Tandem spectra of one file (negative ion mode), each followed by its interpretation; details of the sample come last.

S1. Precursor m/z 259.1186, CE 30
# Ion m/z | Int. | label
259.1192 | 100.00 | precursor
87.0090 | 94.53 | C3H3O3-
59.0139 | 49.02 | C2H3O2-
91.0118 | 26.34 | 
221.1832 | 23.51 | 
-> Ion formula C12H19O6-; adduct and structure open. RT = 29.3 min.
Structure candidates for C12H20O6 [M-H]-, most likely first: 8-[(2S,4S)-2,4-dihydroxy-3-oxooxolan-2-yl]octanoic acid, O=C(O)CCCCCCCC1(O)OCC(O)C1=O 10% | something else 90%

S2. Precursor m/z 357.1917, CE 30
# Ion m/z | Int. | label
59.0139 | 100.00 | C2H3O2-
87.0091 | 86.57 | C3H3O3-
89.9521 | 77.78 | 
101.0439 | 71.83 | 
169.0876 | 67.48 | C9H13O3-
-> Ion formula C18H29O7-; adduct and structure open. RT = 29.2 min

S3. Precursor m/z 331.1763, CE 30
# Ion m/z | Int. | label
59.0138 | 100.00 | C2H3O2-
271.1220 | 10.61 | 
87.0085 | 10.16 | C3H3O3-
331.1757 | 10.08 | precursor
255.8842 | 9.84 | 
-> Ion formula C16H27O7-; adduct and structure open. RT = 29.4 min

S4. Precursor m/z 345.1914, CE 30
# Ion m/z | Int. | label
59.0140 | 100.00 | C2H3O2-
270.2043 | 28.15 | 
181.8168 | 24.44 | 
87.0096 | 21.62 | C3H3O3-
188.1259 | 21.12 | 
-> Ion formula C17H29O7-; adduct and structure open. RT = 29.2 min

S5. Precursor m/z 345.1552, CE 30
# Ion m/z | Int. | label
59.0138 | 100.00 | C2H3O2-
87.0086 | 33.98 | C3H3O3-
345.1535 | 33.03 | precursor
113.0607 | 18.07 | C6H9O2-
57.0345 | 11.98 | C3H5O-
97.0658 | 9.60 | C6H9O-
73.0292 | 9.26 | C3H5O2-
99.0451 | 8.03 | C5H7O2-
143.0714 | 7.88 | C7H11O3-
267.1228 | 6.24 | C14H19O5- loss of C2H6O3
-> Ion formula C16H25O8-; adduct and structure open. RT = 29.4 min

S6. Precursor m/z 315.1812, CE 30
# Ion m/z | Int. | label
59.0140 | 100.00 | C2H3O2-
87.0089 | 38.84 | C3H3O3-
315.1801 | 30.20 | precursor
75.9667 | 20.42 | 
-> Ion formula C16H27O6-; adduct and structure open. RT = 29.4 min

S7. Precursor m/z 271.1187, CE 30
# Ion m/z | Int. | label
271.1196 | 100.00 | precursor
87.0086 | 57.13 | C3H3O3-
59.0138 | 40.26 | C2H3O2-
183.1025 | 28.88 | C10H15O3- loss of C3H4O3
97.0659 | 22.92 | C6H9O-
229.9306 | 21.88 | 
227.1298 | 21.22 | C12H19O4- loss of CO2
211.9186 | 20.67 | 
173.0451 | 19.80 | C7H9O5- loss of C6H10O
57.0345 | 18.95 | C3H5O-
-> Ion formula C13H19O6-; adduct and structure open. RT = 29.3 min

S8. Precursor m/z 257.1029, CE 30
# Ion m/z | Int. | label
257.1037 | 100.00 | precursor
87.0086 | 77.92 | C3H3O3-
153.0918 | 62.74 | C9H13O2-
57.0345 | 51.88 | C3H5O-
59.0138 | 51.36 | C2H3O2-
155.0713 | 50.24 | C8H11O3-
137.0609 | 39.08 | C8H9O2-
97.0658 | 32.25 | C6H9O-
213.1126 | 27.92 | C11H17O4- loss of CO2
239.0936 | 25.58 | 
-> Ion formula C12H17O6-; adduct and structure open. RT = 29.3 min

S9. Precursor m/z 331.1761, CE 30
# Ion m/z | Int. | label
59.0138 | 100.00 | C2H3O2-
271.1193 | 14.90 | C13H19O6- loss of C3H8O
87.0089 | 12.29 | C3H3O3-
104.1230 | 11.41 | 
188.2419 | 9.09 | 
85.9528 | 8.80 | 
67.0193 | 8.77 | C4H3O-
-> Ion formula C16H27O7-; adduct and structure open. RT = 29.3 min

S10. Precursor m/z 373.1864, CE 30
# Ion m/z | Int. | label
59.0138 | 100.00 | C2H3O2-
87.0087 | 25.49 | C3H3O3-
143.0711 | 14.48 | C7H11O3-
113.0606 | 14.10 | C6H9O2-
57.0346 | 12.90 | C3H5O-
313.1664 | 10.75 | C16H25O6- loss of C2H4O2
97.0658 | 10.01 | C6H9O-
127.0014 | 9.29 | 
99.0451 | 7.55 | C5H7O2-
95.0501 | 7.18 | C6H7O-
-> Ion formula C18H29O8-; adduct and structure open. RT = 29.3 min

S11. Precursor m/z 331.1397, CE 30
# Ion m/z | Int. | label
59.0137 | 100.00 | C2H3O2-
113.0607 | 8.68 | C6H9O2-
136.9468 | 8.03 | 
-> Ion formula C15H23O8-; adduct and structure open. RT = 29.2 min

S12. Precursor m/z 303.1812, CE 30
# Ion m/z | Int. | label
59.0138 | 100.00 | C2H3O2-
177.9697 | 23.89 | 
87.0090 | 18.73 | C3H3O3-
57.0404 | 17.00 | 
-> Ion formula C15H27O6-; adduct and structure open. RT = 29.4 min

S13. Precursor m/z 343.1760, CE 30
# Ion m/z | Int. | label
59.0139 | 100.00 | C2H3O2-
87.0087 | 57.86 | C3H3O3-
89.9162 | 35.01 | 
113.0605 | 34.67 | C6H9O2-
262.7717 | 30.69 | 
274.0172 | 28.61 | 
-> Ion formula C17H27O7-; adduct and structure open. RT = 29.2 min

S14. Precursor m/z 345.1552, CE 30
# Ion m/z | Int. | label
59.0138 | 100.00 | C2H3O2-
87.0089 | 27.05 | C3H3O3-
345.1566 | 21.51 | precursor
249.8048 | 15.42 | 
-> Ion formula C16H25O8-; adduct and structure open. RT = 29.3 min

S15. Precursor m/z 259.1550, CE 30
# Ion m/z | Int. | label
87.0090 | 100.00 | C3H3O3-
259.1554 | 66.94 | precursor
59.0138 | 57.31 | C2H3O2-
153.0938 | 24.66 | 
100.0295 | 23.66 | 
-> Ion formula C13H23O5-; adduct and structure open. RT = 29.4 min

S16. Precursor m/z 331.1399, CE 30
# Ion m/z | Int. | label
59.0138 | 100.00 | C2H3O2-
271.1189 | 18.14 | C13H19O6- loss of C2H4O2
87.0087 | 11.41 | C3H3O3-
113.0607 | 5.64 | C6H9O2-
99.0448 | 4.68 | C5H7O2-
143.0713 | 4.03 | C7H11O3-
97.0659 | 4.00 | 
57.0346 | 3.91 | 
139.0766 | 3.69 | 
-> Ion formula C15H23O8-; adduct and structure open. RT = 29.3 min

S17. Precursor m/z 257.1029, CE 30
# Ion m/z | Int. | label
257.1038 | 100.00 | precursor
87.0086 | 79.36 | C3H3O3-
155.0713 | 57.31 | C8H11O3-
153.0922 | 56.21 | C9H13O2-
59.0139 | 44.61 | C2H3O2-
57.0346 | 42.14 | C3H5O-
137.0608 | 40.57 | C8H9O2-
97.0658 | 35.95 | C6H9O-
195.1026 | 29.64 | C11H15O3- loss of CH2O3
139.0765 | 27.56 | C8H11O2-
-> Ion formula C12H17O6-; adduct and structure open. RT = 29.4 min

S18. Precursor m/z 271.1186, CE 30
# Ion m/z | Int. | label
271.1196 | 100.00 | precursor
87.0086 | 46.24 | C3H3O3-
59.0138 | 36.89 | C2H3O2-
183.1026 | 28.76 | C10H15O3- loss of C3H4O3
229.9299 | 21.25 | 
227.1294 | 19.21 | C12H19O4- loss of CO2
211.9192 | 18.40 | 
97.0660 | 17.80 | C6H9O-
57.0346 | 14.98 | C3H5O-
213.1490 | 14.79 | 
-> C13H19O6-; most likely C13H20O6 as [M-H]-. No structure assigned. RT = 29.4 min

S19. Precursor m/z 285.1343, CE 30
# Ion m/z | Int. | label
87.0088 | 100.00 | C3H3O3-
59.0140 | 89.42 | C2H3O2-
-> Ion formula C14H21O6-; adduct and structure open. RT = 29.2 min

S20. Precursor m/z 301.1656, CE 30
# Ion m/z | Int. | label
59.0139 | 100.00 | C2H3O2-
301.1641 | 45.78 | precursor
188.1127 | 37.96 | 
99.0454 | 36.52 | C5H7O2-
87.0089 | 36.23 | C3H3O3-
64.8818 | 33.13 | 
225.0047 | 31.47 | 
-> Ion formula C15H25O6-; adduct and structure open. RT = 29.4 min

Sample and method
Source: Caenorhabditis elegans
Acquired on: Thermo Orbitrap ID-X Tribrid
Study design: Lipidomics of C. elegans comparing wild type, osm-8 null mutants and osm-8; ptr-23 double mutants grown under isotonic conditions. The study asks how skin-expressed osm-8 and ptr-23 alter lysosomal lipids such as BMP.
Run details: medium: NGM plates with OP50, 51 mM NaCl; material: whole worms (day 1 adults); method: negative mode lipidomics, C18; time: day 1 adult; genotype: osm-8(dr170) ptr-23(dr180) double mutant
Title: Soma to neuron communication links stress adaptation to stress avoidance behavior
